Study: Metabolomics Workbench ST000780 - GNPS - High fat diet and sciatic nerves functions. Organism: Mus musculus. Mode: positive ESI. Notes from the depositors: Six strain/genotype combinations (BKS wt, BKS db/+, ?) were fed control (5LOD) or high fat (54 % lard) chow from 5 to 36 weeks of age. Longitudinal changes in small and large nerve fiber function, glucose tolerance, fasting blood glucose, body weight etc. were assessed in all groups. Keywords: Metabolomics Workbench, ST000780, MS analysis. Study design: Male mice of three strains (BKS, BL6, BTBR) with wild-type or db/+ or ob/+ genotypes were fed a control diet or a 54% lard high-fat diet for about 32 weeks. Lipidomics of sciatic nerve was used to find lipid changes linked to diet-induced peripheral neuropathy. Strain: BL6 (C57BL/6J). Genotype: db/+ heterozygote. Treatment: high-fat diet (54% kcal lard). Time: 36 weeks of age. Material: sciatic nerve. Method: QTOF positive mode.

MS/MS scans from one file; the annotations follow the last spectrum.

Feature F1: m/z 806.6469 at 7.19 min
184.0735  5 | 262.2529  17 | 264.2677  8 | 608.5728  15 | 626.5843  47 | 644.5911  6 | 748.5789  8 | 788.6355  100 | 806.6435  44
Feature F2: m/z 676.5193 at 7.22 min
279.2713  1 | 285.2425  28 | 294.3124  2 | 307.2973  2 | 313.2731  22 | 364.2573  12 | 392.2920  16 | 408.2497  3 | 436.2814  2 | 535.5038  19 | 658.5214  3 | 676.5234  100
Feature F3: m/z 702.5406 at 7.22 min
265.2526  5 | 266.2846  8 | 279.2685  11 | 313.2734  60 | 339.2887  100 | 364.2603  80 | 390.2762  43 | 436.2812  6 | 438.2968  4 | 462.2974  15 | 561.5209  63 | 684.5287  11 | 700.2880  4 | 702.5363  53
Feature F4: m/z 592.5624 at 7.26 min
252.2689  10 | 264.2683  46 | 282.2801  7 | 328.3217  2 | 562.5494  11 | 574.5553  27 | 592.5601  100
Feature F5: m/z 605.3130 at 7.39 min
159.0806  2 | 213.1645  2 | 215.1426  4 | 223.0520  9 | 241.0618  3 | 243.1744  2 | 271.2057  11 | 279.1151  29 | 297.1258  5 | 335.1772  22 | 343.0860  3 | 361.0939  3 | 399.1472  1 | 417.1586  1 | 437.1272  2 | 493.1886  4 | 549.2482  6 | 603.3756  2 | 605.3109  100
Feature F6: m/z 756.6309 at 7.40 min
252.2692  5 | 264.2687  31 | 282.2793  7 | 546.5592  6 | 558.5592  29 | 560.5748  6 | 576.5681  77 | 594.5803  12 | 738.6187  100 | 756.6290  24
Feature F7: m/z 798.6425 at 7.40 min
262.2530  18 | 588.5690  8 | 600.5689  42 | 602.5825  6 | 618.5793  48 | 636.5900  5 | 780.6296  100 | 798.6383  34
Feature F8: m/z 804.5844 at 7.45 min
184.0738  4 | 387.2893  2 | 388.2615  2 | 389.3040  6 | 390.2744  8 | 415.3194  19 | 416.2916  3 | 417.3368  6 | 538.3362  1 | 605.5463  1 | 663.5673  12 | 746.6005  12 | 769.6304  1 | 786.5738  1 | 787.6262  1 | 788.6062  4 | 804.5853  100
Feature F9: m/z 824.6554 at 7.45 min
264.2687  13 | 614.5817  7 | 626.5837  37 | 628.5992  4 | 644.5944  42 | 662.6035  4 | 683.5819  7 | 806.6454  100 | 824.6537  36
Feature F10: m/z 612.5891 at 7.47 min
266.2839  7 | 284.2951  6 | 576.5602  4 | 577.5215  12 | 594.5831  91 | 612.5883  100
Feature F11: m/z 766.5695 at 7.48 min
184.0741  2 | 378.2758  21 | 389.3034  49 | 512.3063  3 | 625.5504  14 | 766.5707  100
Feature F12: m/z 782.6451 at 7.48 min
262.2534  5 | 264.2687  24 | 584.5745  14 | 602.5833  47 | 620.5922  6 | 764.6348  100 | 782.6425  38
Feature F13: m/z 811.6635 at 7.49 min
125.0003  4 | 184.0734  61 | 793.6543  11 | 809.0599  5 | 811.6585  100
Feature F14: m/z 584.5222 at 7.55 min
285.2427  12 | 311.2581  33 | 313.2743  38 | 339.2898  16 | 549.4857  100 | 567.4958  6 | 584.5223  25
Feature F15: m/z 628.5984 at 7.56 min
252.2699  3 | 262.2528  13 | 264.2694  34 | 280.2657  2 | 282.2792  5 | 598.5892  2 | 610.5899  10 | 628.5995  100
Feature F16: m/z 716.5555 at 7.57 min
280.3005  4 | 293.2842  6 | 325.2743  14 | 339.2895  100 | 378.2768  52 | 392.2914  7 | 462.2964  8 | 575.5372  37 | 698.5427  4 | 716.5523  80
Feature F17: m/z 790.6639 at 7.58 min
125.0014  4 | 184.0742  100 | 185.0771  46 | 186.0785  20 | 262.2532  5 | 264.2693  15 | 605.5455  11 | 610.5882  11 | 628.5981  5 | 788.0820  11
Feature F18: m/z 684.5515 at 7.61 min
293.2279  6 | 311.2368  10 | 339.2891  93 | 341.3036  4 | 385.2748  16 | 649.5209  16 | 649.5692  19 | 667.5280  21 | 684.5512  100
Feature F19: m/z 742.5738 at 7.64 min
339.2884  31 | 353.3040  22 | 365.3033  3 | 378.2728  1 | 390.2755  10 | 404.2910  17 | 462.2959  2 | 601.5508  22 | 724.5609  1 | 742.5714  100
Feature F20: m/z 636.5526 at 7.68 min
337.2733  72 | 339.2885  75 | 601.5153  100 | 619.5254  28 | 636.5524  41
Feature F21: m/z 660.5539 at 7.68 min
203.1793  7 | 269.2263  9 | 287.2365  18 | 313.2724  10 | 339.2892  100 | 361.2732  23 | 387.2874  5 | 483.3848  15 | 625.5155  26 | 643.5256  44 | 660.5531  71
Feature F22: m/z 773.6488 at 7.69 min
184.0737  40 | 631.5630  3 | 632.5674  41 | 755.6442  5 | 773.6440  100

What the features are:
F1 (806.6469): Ion C48H88NO8+, likely [M+H]+ of C48H87NO8; structure open. Likely class: Sphingolipids. Confidence 0.99.
F2 (676.5193): Ion C37H75NO7P+, likely [M+H]+ of C37H74NO7P; structure open. Likely class: Glycerophospholipids. Confidence 1.00.
F3 (702.5406): C39H76NO7P, [M+H]+: PE O-34:2 or an isomer (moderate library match). Compound class: ether phosphatidylethanolamine.
F4 (592.5624): Fragments are those of a ceramide. Mass fits Cer 18:1;O2/20:1, C38H73NO3, as [M+H]+.
F5 (605.3130): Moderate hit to Bis (2,4-di-tert-butylphenyl) pentaerythritol diphosphite, CC(C)(C)c1ccc(OP2OCC3(CO2)COP(Oc2ccc(C(C)(C)C)cc2C(C)(C)C)OC3)c(C(C)(C)C)c1; C33H50O6P2 as [M+H]+. The formula is firmer than the structure.
F6 (756.6309): [M+H]+ of HexCer 18:1;O2/20:0, C44H85NO8 (rule-based lipid annotation). Double-bond positions are not determined.
F7 (798.6425): Ion C46H88NO9+, likely [M+H]+ of C46H87NO9; structure open. Likely class: Sphingolipids. Confidence 0.99.
F8 (804.5844): Composition C47H83NO7P+; not identified further. Likely class: Glycerophospholipids.
F9 (824.6554): Ion C48H90NO9+, likely [M+H]+ of C48H89NO9; structure open. Likely class: Sphingolipids. Confidence 0.99.
F10 (612.5891): Ion C38H78NO4+, likely [M+H]+ of C38H77NO4; structure open. Likely class: Sphingolipids.
F11 (766.5695): Composition C44H81NO7P+; not identified further. Likely class: Glycerophospholipids.
F12 (782.6451): Ion C46H88NO8+, likely [M+H]+ of C46H87NO8; structure open. Likely class: Sphingolipids. Confidence 0.96.
F13 (811.6635): Level 3: SM 42:3;O2 | C47H91N2O6P | [M+H]+.
F14 (584.5222): [M+NH4]+ of DG 32:1, C35H66O5 (rule-based lipid annotation). Sum composition; the individual chains are not resolved.
F15 (628.5984): Composition C42H78NO2+; not identified further. Likely class: Sphingolipids.
F16 (716.5555): Tentative: PE O-35:2 (C40H78NO7P, [M+H]+). Compound class: ether phosphatidylethanolamine.
F17 (790.6639): [M+H]+ of PC O-37:0, C45H92NO7P (rule-based lipid annotation). Sum composition; the individual chains are not resolved.
F18 (684.5515): [M+NH4]+ of DG 18:1_22:6, C43H70O5 (rule-based lipid annotation).
F19 (742.5738): Ion C42H81NO7P+, likely [M+H]+ of C42H80NO7P; structure open. Likely class: Glycerophospholipids. Confidence 0.98.
F20 (636.5526): Head-group and chain ions give diacylglycerol: DG 18:1_18:2, C39H70O5, [M+NH4]+. Double-bond positions are not determined.
F21 (660.5539): Fragments are those of a diacylglycerol. Mass fits DG 18:1_20:4, C41H70O5, as [M+NH4]+.
F22 (773.6488): Level 3: SM 39:1;O2 | C44H89N2O6P | [M+H]+. Sum composition; the individual chains are not resolved.
